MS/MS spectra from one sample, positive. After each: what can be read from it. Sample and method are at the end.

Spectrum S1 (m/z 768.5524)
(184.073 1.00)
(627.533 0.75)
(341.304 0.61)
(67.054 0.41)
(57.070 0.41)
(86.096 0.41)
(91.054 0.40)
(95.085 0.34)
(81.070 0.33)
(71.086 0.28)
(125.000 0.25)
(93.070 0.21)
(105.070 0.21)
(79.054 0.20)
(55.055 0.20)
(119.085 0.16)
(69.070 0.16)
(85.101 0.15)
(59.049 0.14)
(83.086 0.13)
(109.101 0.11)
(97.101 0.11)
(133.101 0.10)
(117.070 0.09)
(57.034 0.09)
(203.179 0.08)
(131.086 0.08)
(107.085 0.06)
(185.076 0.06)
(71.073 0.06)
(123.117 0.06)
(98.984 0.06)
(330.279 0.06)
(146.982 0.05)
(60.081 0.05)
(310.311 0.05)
Ion formula C43H79NO8P+; adduct and structure open. Class: Glycerophospholipids. (p = 0.99). Elutes at 266 s.
Peak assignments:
- m/z 55.055 C4H7+
- m/z 57.034 C3H5O+
- m/z 57.070 C4H9+
- m/z 59.049 C3H7O+
- m/z 60.081 C3H10N+
- m/z 67.054 C5H7+
- m/z 69.070 C5H9+
- m/z 71.086 C5H11+
- m/z 79.054 C6H7+
- m/z 81.070 C6H9+
- m/z 83.086 C6H11+
- m/z 85.101 C6H13+
- m/z 86.096 C5H12N+
- m/z 91.054 C7H7+
- m/z 93.070 C7H9+
- m/z 95.085 C7H11+
- m/z 97.101 C7H13+
- m/z 98.984 H4O4P+
- m/z 105.070 C8H9+
- m/z 107.085 C8H11+
- m/z 109.101 C8H13+
- m/z 117.070 C9H9+
- m/z 119.085 C9H11+
- m/z 123.117 C9H15+
- m/z 125.000 C2H6O4P+
- m/z 131.086 C10H11+
- m/z 133.101 C10H13+
- m/z 184.073 C5H15NO4P+
- m/z 203.179 C15H23+
- m/z 310.311 C20H40NO+
- m/z 330.279 C22H36NO+
- m/z 341.304 C21H41O3+
- m/z 627.533 C41H71O4+

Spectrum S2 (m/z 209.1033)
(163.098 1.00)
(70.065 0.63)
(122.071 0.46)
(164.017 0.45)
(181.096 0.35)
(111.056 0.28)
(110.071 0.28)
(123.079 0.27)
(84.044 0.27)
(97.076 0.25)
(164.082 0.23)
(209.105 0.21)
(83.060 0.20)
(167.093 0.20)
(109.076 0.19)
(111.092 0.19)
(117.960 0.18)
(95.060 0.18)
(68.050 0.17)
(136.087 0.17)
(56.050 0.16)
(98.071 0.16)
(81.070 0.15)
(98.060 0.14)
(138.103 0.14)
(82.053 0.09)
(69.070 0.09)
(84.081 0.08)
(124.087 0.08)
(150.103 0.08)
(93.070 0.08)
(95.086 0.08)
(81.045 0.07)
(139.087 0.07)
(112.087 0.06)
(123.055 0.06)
Ion formula C9H13N4O2+; adduct and structure open. Class: Carboxylic acids and derivatives. (p = 0.99). Elutes at 267 s.
Peak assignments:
- m/z 56.050 C3H6N+
- m/z 68.050 C4H6N+
- m/z 69.070 C5H9+
- m/z 70.065 C4H8N+
- m/z 81.045 C4H5N2+
- m/z 81.070 C6H9+
- m/z 83.060 C4H7N2+
- m/z 84.044 C4H6NO+
- m/z 84.081 C5H10N+
- m/z 93.070 C7H9+
- m/z 95.060 C5H7N2+
- m/z 95.086 C7H11+
- m/z 97.076 C5H9N2+
- m/z 98.060 C5H8NO+
- m/z 98.071 C4H8N3+
- m/z 109.076 C6H9N2+
- m/z 110.071 C5H8N3+ (loss of C4H5NO2)
- m/z 111.056 C5H7N2O+ (loss of C4H6N2O)
- m/z 111.092 C6H11N2+ (loss of C3H2N2O2)
- m/z 112.087 C5H10N3+ (loss of C4H3NO2)
- m/z 122.071 C6H8N3+ (loss of C3H5NO2)
- m/z 123.055 C6H7N2O+ (loss of C3H6N2O)
- m/z 123.079 C6H9N3+•
- m/z 124.087 C6H10N3+ (loss of C3H3NO2)
- m/z 136.087 C7H10N3+ (loss of C2H3NO2)
- m/z 138.103 C7H12N3+ (loss of C2HNO2)
- m/z 139.087 C7H11N2O+ (loss of C2H2N2O)
- m/z 150.103 C8H12N3+ (loss of CHNO2)
- m/z 163.098 C8H11N4+ (loss of CH2O2)
- m/z 164.082 C8H10N3O+ (loss of CH3NO)
- m/z 167.093 C7H11N4O+ (loss of C2H2O)
- m/z 209.105 C9H13N4O2+ (precursor)
Candidates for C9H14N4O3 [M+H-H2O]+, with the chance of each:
- 0.22 Carnosine, NCCC(=O)NC(Cc1cnc[nH]1)C(=O)O
- 0.78 other

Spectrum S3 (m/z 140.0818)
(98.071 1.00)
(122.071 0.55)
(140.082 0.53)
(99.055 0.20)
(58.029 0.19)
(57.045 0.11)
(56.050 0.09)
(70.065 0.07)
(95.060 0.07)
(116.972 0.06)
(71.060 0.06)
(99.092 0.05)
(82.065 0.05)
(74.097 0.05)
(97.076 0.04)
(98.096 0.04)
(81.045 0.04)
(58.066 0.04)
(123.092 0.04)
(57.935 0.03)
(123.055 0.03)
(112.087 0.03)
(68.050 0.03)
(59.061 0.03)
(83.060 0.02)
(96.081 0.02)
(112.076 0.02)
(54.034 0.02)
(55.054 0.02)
Likely formula C6H9N3O ([M+H]+, ion C6H10N3O+). (p = 0.85). Elutes at 267 s.
Peak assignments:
- m/z 56.050 C3H6N+ (loss of C3H4N2O)
- m/z 57.045 C2H5N2+ (loss of C4H5NO)
- m/z 58.029 C2H4NO+ (loss of C4H6N2)
- m/z 70.065 C4H8N+ (loss of C2H2N2O)
- m/z 71.060 C3H7N2+ (loss of C3H3NO)
- m/z 82.065 C5H8N+ (loss of CH2N2O)
- m/z 95.060 C5H7N2+ (loss of CH3NO)
- m/z 97.076 C5H9N2+ (loss of HNCO)
- m/z 98.071 C4H8N3+ (loss of C2H2O)
- m/z 99.055 C4H7N2O+ (loss of C2H3N)
- m/z 122.071 C6H8N3+ (loss of H2O)
- m/z 140.082 C6H10N3O+ (precursor)

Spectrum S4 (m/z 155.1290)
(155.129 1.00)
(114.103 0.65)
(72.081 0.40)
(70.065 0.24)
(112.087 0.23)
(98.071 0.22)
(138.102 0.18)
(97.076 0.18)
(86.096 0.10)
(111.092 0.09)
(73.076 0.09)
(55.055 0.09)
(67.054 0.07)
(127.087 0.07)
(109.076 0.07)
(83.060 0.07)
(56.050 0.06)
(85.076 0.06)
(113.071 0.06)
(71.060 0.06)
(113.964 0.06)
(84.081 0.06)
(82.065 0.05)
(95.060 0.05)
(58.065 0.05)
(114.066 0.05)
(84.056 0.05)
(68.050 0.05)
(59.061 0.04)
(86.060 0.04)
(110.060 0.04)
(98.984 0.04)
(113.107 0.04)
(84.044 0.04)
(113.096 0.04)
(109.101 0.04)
Ion formula C7H15N4+; adduct and structure open. (p = 1.00). Elutes at 267 s.
Peak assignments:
- m/z 55.055 C4H7+
- m/z 56.050 C3H6N+ (loss of C4H9N3)
- m/z 58.065 C3H8N+ (loss of C4H7N3)
- m/z 59.061 C2H7N2+ (loss of C5H8N2)
- m/z 67.054 C5H7+ (loss of C2H8N4)
- m/z 68.050 C4H6N+ (loss of C3H9N3)
- m/z 70.065 C4H8N+ (loss of C3H7N3)
- m/z 71.060 C3H7N2+ (loss of C4H8N2)
- m/z 72.081 C4H10N+ (loss of C3H5N3)
- m/z 73.076 C3H9N2+ (loss of C4H6N2)
- m/z 82.065 C5H8N+ (loss of C2H7N3)
- m/z 83.060 C4H7N2+ (loss of C3H8N2)
- m/z 84.056 C3H6N3+ (loss of C4H9N)
- m/z 84.081 C5H10N+ (loss of C2H5N3)
- m/z 85.076 C4H9N2+ (loss of C3H6N2)
- m/z 86.096 C5H12N+ (loss of C2H3N3)
- m/z 95.060 C5H7N2+ (loss of C2H8N2)
- m/z 97.076 C5H9N2+ (loss of C2H6N2)
- m/z 98.071 C4H8N3+ (loss of C3H7N)
- m/z 109.076 C6H9N2+ (loss of CH6N2)
- m/z 111.092 C6H11N2+ (loss of CH4N2)
- m/z 112.087 C5H10N3+ (loss of C2H5N)
- m/z 113.107 C6H13N2+ (loss of CH2N2)
- m/z 114.103 C5H12N3+ (loss of C2H3N)
- m/z 138.102 C7H12N3+ (loss of NH3)
- m/z 155.129 C7H15N4+ (precursor)

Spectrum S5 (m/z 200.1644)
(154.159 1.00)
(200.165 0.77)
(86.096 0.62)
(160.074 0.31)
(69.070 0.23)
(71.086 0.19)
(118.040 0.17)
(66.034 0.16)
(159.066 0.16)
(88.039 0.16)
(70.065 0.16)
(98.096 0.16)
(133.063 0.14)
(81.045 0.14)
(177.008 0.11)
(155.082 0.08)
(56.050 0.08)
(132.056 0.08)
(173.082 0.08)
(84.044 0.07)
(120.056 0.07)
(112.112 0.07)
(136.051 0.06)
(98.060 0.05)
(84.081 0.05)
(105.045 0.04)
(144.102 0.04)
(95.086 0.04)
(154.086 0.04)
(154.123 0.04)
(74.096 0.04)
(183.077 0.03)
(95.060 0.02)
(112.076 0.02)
Ion formula C11H22NO2+; adduct and structure open. Class: Carboxylic acids and derivatives. (p = 0.99). Elutes at 268 s.
Peak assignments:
- m/z 56.050 C3H6N+
- m/z 66.034 C4H4N+
- m/z 69.070 C5H9+
- m/z 70.065 C4H8N+
- m/z 71.086 C5H11+
- m/z 84.044 C4H6NO+
- m/z 84.081 C5H10N+
- m/z 86.096 C5H12N+
- m/z 88.039 C3H6NO2+
- m/z 95.086 C7H11+
- m/z 98.060 C5H8NO+
- m/z 98.096 C6H12N+
- m/z 112.112 C7H14N+ (loss of C4H8O2)
- m/z 144.102 C7H14NO2+ (loss of C4H8)
- m/z 154.159 C10H20N+ (loss of CH2O2)
- m/z 200.165 C11H22NO2+ (precursor)

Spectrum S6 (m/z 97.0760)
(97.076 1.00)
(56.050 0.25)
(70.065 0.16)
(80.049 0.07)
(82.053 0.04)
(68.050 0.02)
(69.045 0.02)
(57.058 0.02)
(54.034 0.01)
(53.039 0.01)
Ion formula C5H9N2+; adduct and structure open. (p = 1.00). Elutes at 271 s.
Peak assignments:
- m/z 54.034 C3H4N+ (loss of C2H5N)
- m/z 56.050 C3H6N+ (loss of C2H3N)
- m/z 68.050 C4H6N+ (loss of CH3N)
- m/z 69.045 C3H5N2+ (loss of C2H4)
- m/z 70.065 C4H8N+ (loss of HCN)
- m/z 80.049 C5H6N+ (loss of NH3)
- m/z 97.076 C5H9N2+ (precursor)

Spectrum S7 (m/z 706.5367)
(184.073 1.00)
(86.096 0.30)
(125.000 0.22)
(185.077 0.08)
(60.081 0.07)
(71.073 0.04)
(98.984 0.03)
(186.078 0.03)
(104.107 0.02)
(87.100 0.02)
[M+H]+ of PC 30:0, C38H76NO8P (rule-based lipid annotation). Elutes at 272 s.
Peak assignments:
- m/z 60.081 C3H10N+
- m/z 86.096 C5H12N+
- m/z 125.000 C2H6O4P+
- m/z 184.073 C5H15NO4P+

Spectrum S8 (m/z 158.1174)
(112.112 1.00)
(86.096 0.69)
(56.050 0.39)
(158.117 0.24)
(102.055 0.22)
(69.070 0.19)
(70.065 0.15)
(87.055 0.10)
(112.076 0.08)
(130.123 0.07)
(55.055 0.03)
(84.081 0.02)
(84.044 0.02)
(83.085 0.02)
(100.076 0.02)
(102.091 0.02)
Likely formula C8H15NO2 ([M+H]+, ion C8H16NO2+). Class: Carboxylic acids and derivatives. (p = 0.88). Elutes at 272 s.
Peak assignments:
- m/z 56.050 C3H6N+
- m/z 69.070 C5H9+ (loss of C3H7NO2)
- m/z 70.065 C4H8N+ (loss of C4H8O2)
- m/z 86.096 C5H12N+ (loss of C3H4O2)
- m/z 102.055 C4H8NO2+ (loss of C4H8)
- m/z 112.076 C6H10NO+ (loss of C2H6O)
- m/z 112.112 C7H14N+ (loss of CH2O2)
- m/z 130.123 C7H16NO+ (loss of CO)
- m/z 158.117 C8H16NO2+ (precursor)
Candidates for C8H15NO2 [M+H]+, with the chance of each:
- 0.13 2-(ethenylamino)-4-methylpentanoic acid, C=CNC(CC(C)C)C(=O)O
- 0.04 2-methyl-4-(2-methylpropyl)-1,3-oxazolidin-5-one, CC(C)CC1NC(C)OC1=O
- 0.83 other

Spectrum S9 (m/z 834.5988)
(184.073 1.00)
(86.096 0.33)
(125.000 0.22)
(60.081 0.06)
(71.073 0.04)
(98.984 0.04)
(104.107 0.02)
Fragments are those of a phosphatidylcholine. Mass fits PC 40:6, C48H84NO8P, as [M+H]+. Only the total of carbons and double bonds is known. Elutes at 273 s.
Peak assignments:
- m/z 60.081 C3H10N+
- m/z 86.096 C5H12N+
- m/z 98.984 H4O4P+
- m/z 125.000 C2H6O4P+
- m/z 184.073 C5H15NO4P+

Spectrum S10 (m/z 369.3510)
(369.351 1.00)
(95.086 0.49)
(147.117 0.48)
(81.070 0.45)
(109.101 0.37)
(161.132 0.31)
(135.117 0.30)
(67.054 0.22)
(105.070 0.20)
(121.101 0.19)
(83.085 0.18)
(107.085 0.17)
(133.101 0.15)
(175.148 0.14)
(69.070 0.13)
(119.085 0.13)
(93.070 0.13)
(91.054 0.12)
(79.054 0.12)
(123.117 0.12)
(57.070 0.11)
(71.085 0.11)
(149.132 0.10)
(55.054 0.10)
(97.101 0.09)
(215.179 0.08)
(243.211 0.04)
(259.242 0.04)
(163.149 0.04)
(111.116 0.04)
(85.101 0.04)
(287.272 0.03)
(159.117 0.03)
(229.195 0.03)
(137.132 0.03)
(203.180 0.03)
Ion formula C27H45+; adduct and structure open. Class: Steroids and steroid derivatives. (p = 1.00). Elutes at 273 s.
Peak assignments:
- m/z 55.054 C4H7+
- m/z 57.070 C4H9+
- m/z 67.054 C5H7+
- m/z 69.070 C5H9+
- m/z 71.085 C5H11+
- m/z 79.054 C6H7+
- m/z 81.070 C6H9+
- m/z 83.085 C6H11+
- m/z 85.101 C6H13+
- m/z 91.054 C7H7+
- m/z 93.070 C7H9+
- m/z 95.086 C7H11+
- m/z 97.101 C7H13+
- m/z 105.070 C8H9+
- m/z 107.085 C8H11+
- m/z 109.101 C8H13+
- m/z 111.116 C8H15+
- m/z 119.085 C9H11+
- m/z 121.101 C9H13+
- m/z 123.117 C9H15+
- m/z 133.101 C10H13+
- m/z 135.117 C10H15+
- m/z 137.132 C10H17+
- m/z 147.117 C11H15+
- m/z 149.132 C11H17+
- m/z 159.117 C12H15+
- m/z 161.132 C12H17+
- m/z 163.149 C12H19+
- m/z 175.148 C13H19+
- m/z 203.180 C15H23+
- m/z 215.179 C16H23+
- m/z 229.195 C17H25+
- m/z 243.211 C18H27+
- m/z 259.242 C19H31+
- m/z 287.272 C21H35+ (loss of C6H10)
- m/z 369.351 C27H45+ (precursor)

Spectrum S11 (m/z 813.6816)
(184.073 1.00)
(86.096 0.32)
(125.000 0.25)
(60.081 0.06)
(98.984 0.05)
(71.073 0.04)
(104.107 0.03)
Level 3: SM 42:2;O2 | C47H93N2O6P | [M+H]+. Sum composition; the individual chains are not resolved. Elutes at 273 s.
Peak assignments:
- m/z 60.081 C3H10N+
- m/z 86.096 C5H12N+
- m/z 98.984 H4O4P+
- m/z 125.000 C2H6O4P+
- m/z 184.073 C5H15NO4P+

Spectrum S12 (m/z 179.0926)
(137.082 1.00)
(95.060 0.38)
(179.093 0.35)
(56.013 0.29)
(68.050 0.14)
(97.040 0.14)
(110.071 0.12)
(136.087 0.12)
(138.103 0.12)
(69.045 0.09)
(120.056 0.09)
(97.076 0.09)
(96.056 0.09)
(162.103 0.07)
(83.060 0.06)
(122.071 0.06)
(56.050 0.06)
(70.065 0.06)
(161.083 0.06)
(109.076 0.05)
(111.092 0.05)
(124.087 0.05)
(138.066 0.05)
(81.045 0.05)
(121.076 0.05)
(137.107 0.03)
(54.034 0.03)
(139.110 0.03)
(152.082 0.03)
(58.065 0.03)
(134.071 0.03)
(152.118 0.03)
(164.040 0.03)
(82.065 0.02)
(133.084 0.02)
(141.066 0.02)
Ion formula C8H11N4O+; adduct and structure open. (p = 0.98). Elutes at 274 s.
Peak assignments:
- m/z 56.013 C2H2NO+
- m/z 56.050 C3H6N+
- m/z 68.050 C4H6N+
- m/z 69.045 C3H5N2+
- m/z 70.065 C4H8N+
- m/z 81.045 C4H5N2+ (loss of C4H6N2O)
- m/z 83.060 C4H7N2+ (loss of C4H4N2O)
- m/z 95.060 C5H7N2+ (loss of C3H4N2O)
- m/z 96.056 C4H6N3+ (loss of C4H5NO)
- m/z 97.040 C4H5N2O+ (loss of C4H6N2)
- m/z 97.076 C5H9N2+ (loss of C3H2N2O)
- m/z 109.076 C6H9N2+ (loss of C2H2N2O)
- m/z 110.071 C5H8N3+ (loss of C3H3NO)
- m/z 111.092 C6H11N2+ (loss of C2N2O)
- m/z 120.056 C6H6N3+ (loss of C2H5NO)
- m/z 121.076 C7H9N2+ (loss of CH2N2O)
- m/z 122.071 C6H8N3+ (loss of C2H3NO)
- m/z 124.087 C6H10N3+ (loss of C2HNO)
- m/z 136.087 C7H10N3+ (loss of HNCO)
- m/z 137.082 C6H9N4+ (loss of C2H2O)
- m/z 138.066 C6H8N3O+ (loss of C2H3N)
- m/z 161.083 C8H9N4+ (loss of H2O)
- m/z 179.093 C8H11N4O+ (precursor)

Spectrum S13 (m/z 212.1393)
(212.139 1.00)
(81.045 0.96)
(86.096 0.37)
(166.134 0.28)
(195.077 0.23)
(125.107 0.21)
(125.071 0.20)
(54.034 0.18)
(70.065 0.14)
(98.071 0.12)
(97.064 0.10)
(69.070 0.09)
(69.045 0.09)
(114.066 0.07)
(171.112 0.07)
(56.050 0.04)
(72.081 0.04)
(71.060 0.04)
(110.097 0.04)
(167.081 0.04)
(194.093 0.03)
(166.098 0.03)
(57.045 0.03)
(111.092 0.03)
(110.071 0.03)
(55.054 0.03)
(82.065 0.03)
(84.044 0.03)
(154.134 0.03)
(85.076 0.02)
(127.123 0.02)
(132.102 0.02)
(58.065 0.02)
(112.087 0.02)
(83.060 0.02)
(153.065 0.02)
Likely formula C10H17N3O2 ([M+H]+, ion C10H18N3O2+). Class: Carboxylic acids and derivatives. (p = 0.95). Elutes at 274 s.
Peak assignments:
- m/z 54.034 C3H4N+
- m/z 56.050 C3H6N+
- m/z 69.045 C3H5N2+
- m/z 69.070 C5H9+
- m/z 70.065 C4H8N+
- m/z 71.060 C3H7N2+
- m/z 72.081 C4H10N+
- m/z 81.045 C4H5N2+
- m/z 86.096 C5H12N+
- m/z 97.064 C6H9O+
- m/z 98.071 C4H8N3+
- m/z 114.066 C4H8N3O+ (loss of C6H10O)
- m/z 125.071 C6H9N2O+ (loss of C4H9NO)
- m/z 125.107 C7H13N2+ (loss of C3H5NO2)
- m/z 166.134 C9H16N3+ (loss of CH2O2)
- m/z 171.112 C8H15N2O2+ (loss of C2H3N)
- m/z 212.139 C10H18N3O2+ (precursor)

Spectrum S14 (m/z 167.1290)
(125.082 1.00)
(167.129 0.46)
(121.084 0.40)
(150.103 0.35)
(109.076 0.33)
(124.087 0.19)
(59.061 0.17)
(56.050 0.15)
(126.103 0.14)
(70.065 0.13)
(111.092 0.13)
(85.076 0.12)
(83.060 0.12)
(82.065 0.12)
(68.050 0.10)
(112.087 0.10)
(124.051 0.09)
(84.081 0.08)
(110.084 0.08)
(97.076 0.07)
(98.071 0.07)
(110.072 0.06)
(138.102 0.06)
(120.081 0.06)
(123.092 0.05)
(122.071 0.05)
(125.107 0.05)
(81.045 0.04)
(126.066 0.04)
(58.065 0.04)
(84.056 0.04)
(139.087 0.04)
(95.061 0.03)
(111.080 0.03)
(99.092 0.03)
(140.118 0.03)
Ion formula C8H15N4+; adduct and structure open. (p = 0.98). Elutes at 274 s.
Peak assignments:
- m/z 56.050 C3H6N+
- m/z 58.065 C3H8N+
- m/z 59.061 C2H7N2+
- m/z 68.050 C4H6N+ (loss of C4H9N3)
- m/z 70.065 C4H8N+ (loss of C4H7N3)
- m/z 81.045 C4H5N2+ (loss of C4H10N2)
- m/z 82.065 C5H8N+ (loss of C3H7N3)
- m/z 83.060 C4H7N2+ (loss of C4H8N2)
- m/z 84.056 C3H6N3+ (loss of C5H9N)
- m/z 84.081 C5H10N+ (loss of C3H5N3)
- m/z 85.076 C4H9N2+ (loss of C4H6N2)
- m/z 97.076 C5H9N2+ (loss of C3H6N2)
- m/z 98.071 C4H8N3+ (loss of C4H7N)
- m/z 109.076 C6H9N2+ (loss of C2H6N2)
- m/z 110.072 C5H8N3+ (loss of C3H7N)
- m/z 111.092 C6H11N2+ (loss of C2H4N2)
- m/z 112.087 C5H10N3+ (loss of C3H5N)
- m/z 122.071 C6H8N3+ (loss of C2H7N)
- m/z 123.092 C7H11N2+ (loss of CH4N2)
- m/z 124.087 C6H10N3+ (loss of C2H5N)
- m/z 125.082 C5H9N4+ (loss of C3H6)
- m/z 125.107 C7H13N2+ (loss of CH2N2)
- m/z 126.103 C6H12N3+ (loss of C2H3N)
- m/z 138.102 C7H12N3+ (loss of CH3N)
- m/z 150.103 C8H12N3+ (loss of NH3)
- m/z 167.129 C8H15N4+ (precursor)

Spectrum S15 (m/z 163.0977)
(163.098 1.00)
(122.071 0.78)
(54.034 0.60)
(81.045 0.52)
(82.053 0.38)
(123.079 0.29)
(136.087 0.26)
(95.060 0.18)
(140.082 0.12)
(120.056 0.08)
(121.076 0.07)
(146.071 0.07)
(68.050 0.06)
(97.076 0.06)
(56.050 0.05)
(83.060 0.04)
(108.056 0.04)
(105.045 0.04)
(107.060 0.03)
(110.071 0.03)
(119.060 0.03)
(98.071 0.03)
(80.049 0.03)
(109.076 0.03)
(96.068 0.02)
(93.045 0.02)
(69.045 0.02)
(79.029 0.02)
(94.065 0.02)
Ion formula C8H11N4+; adduct and structure open. (p = 1.00). Elutes at 275 s.
Peak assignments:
- m/z 54.034 C3H4N+
- m/z 56.050 C3H6N+
- m/z 68.050 C4H6N+ (loss of C4H5N3)
- m/z 81.045 C4H5N2+ (loss of C4H6N2)
- m/z 83.060 C4H7N2+ (loss of C4H4N2)
- m/z 95.060 C5H7N2+ (loss of C3H4N2)
- m/z 97.076 C5H9N2+ (loss of C3H2N2)
- m/z 105.045 C6H5N2+ (loss of C2H6N2)
- m/z 107.060 C6H7N2+ (loss of C2H4N2)
- m/z 108.056 C5H6N3+ (loss of C3H5N)
- m/z 120.056 C6H6N3+ (loss of C2H5N)
- m/z 121.076 C7H9N2+ (loss of CH2N2)
- m/z 122.071 C6H8N3+ (loss of C2H3N)
- m/z 123.079 C6H9N3+•
- m/z 136.087 C7H10N3+ (loss of HCN)
- m/z 146.071 C8H8N3+ (loss of NH3)
- m/z 163.098 C8H11N4+ (precursor)

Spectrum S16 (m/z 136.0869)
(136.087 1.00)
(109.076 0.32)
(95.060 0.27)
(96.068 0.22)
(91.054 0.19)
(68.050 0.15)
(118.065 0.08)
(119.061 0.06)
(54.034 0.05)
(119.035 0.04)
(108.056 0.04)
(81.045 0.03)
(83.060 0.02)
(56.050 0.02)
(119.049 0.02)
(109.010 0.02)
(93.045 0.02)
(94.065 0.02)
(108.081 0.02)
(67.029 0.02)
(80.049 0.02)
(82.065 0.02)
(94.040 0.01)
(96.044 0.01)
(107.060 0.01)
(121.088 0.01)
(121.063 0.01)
Ion formula C7H10N3+; adduct and structure open. (p = 1.00). Elutes at 275 s.
Peak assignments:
- m/z 54.034 C3H4N+ (loss of C4H6N2)
- m/z 56.050 C3H6N+ (loss of C4H4N2)
- m/z 67.029 C3H3N2+ (loss of C4H7N)
- m/z 68.050 C4H6N+ (loss of C3H4N2)
- m/z 80.049 C5H6N+ (loss of C2H4N2)
- m/z 81.045 C4H5N2+ (loss of C3H5N)
- m/z 82.065 C5H8N+ (loss of C2H2N2)
- m/z 83.060 C4H7N2+ (loss of C3H3N)
- m/z 93.045 C5H5N2+ (loss of C2H5N)
- m/z 94.040 C4H4N3+ (loss of C3H6)
- m/z 94.065 C6H8N+ (loss of CH2N2)
- m/z 95.060 C5H7N2+ (loss of C2H3N)
- m/z 107.060 C6H7N2+ (loss of CH3N)
- m/z 108.056 C5H6N3+ (loss of C2H4)
- m/z 109.076 C6H9N2+ (loss of HCN)
- m/z 119.061 C7H7N2+ (loss of NH3)
- m/z 136.087 C7H10N3+ (precursor)

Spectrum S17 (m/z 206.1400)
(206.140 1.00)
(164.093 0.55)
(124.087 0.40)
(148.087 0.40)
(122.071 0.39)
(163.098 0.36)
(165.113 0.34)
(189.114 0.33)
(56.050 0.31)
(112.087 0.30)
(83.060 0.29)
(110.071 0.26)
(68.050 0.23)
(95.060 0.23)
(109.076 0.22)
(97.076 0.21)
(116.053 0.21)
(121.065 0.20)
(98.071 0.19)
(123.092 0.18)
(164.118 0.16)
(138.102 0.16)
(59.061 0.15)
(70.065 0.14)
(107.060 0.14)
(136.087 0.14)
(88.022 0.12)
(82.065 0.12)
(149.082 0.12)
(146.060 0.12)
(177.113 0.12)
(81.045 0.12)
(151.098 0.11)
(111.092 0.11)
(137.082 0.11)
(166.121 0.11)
Best ion formula, uncertain: C10H16N5+. (p = 0.80). Elutes at 276 s.
Peak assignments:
- m/z 56.050 C3H6N+
- m/z 59.061 C2H7N2+
- m/z 68.050 C4H6N+
- m/z 70.065 C4H8N+
- m/z 81.045 C4H5N2+
- m/z 82.065 C5H8N+
- m/z 83.060 C4H7N2+
- m/z 95.060 C5H7N2+
- m/z 97.076 C5H9N2+
- m/z 98.071 C4H8N3+
- m/z 107.060 C6H7N2+ (loss of C4H9N3)
- m/z 109.076 C6H9N2+ (loss of C4H7N3)
- m/z 110.071 C5H8N3+ (loss of C5H8N2)
- m/z 111.092 C6H11N2+ (loss of C4H5N3)
- m/z 112.087 C5H10N3+ (loss of C5H6N2)
- m/z 122.071 C6H8N3+ (loss of C4H8N2)
- m/z 123.092 C7H11N2+ (loss of C3H5N3)
- m/z 124.087 C6H10N3+ (loss of C4H6N2)
- m/z 136.087 C7H10N3+ (loss of C3H6N2)
- m/z 137.082 C6H9N4+ (loss of C4H7N)
- m/z 138.102 C7H12N3+ (loss of C3H4N2)
- m/z 148.087 C8H10N3+ (loss of C2H6N2)
- m/z 149.082 C7H9N4+ (loss of C3H7N)
- m/z 151.098 C7H11N4+ (loss of C3H5N)
- m/z 163.098 C8H11N4+ (loss of C2H5N)
- m/z 164.093 C7H10N5+ (loss of C3H6)
- m/z 164.118 C9H14N3+ (loss of CH2N2)
- m/z 165.113 C8H13N4+ (loss of C2H3N)
- m/z 166.121 C8H14N4+•
- m/z 189.114 C10H13N4+ (loss of NH3)
- m/z 206.140 C10H16N5+ (precursor)

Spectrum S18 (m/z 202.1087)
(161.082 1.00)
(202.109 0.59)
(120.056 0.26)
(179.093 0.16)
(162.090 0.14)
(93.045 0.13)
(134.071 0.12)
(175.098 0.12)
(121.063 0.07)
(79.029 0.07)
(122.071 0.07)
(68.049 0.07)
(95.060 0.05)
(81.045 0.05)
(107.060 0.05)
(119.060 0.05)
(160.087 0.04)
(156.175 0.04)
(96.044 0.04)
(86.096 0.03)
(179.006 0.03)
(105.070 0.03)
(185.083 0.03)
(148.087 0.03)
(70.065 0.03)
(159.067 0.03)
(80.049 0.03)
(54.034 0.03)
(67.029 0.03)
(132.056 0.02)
Ion formula C10H12N5+; adduct and structure open. (p = 0.99). Elutes at 276 s.
Peak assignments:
- m/z 68.049 C4H6N+
- m/z 79.029 C4H3N2+
- m/z 81.045 C4H5N2+
- m/z 93.045 C5H5N2+
- m/z 95.060 C5H7N2+
- m/z 107.060 C6H7N2+ (loss of C4H5N3)
- m/z 119.060 C7H7N2+ (loss of C3H5N3)
- m/z 120.056 C6H6N3+ (loss of C4H6N2)
- m/z 122.071 C6H8N3+ (loss of C4H4N2)
- m/z 134.071 C7H8N3+ (loss of C3H4N2)
- m/z 160.087 C9H10N3+ (loss of CH2N2)
- m/z 161.082 C8H9N4+ (loss of C2H3N)
- m/z 162.090 C8H10N4+•
- m/z 175.098 C9H11N4+ (loss of HCN)
- m/z 202.109 C10H12N5+ (precursor)

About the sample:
Species: Mus musculus
Mass spectrometer: Q Exactive
Study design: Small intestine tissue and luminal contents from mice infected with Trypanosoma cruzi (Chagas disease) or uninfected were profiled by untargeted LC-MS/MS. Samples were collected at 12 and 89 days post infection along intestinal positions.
Sample: distance from anus: 10 cm; material: small intestine tissue; setting: ileum; treatment: uninfected control; time: 12 days post infection; health: healthy; method: C8 reverse phase, positive mode, Q Exactive ddMS2
Study: Mice GIMap Small-Intestine Positive
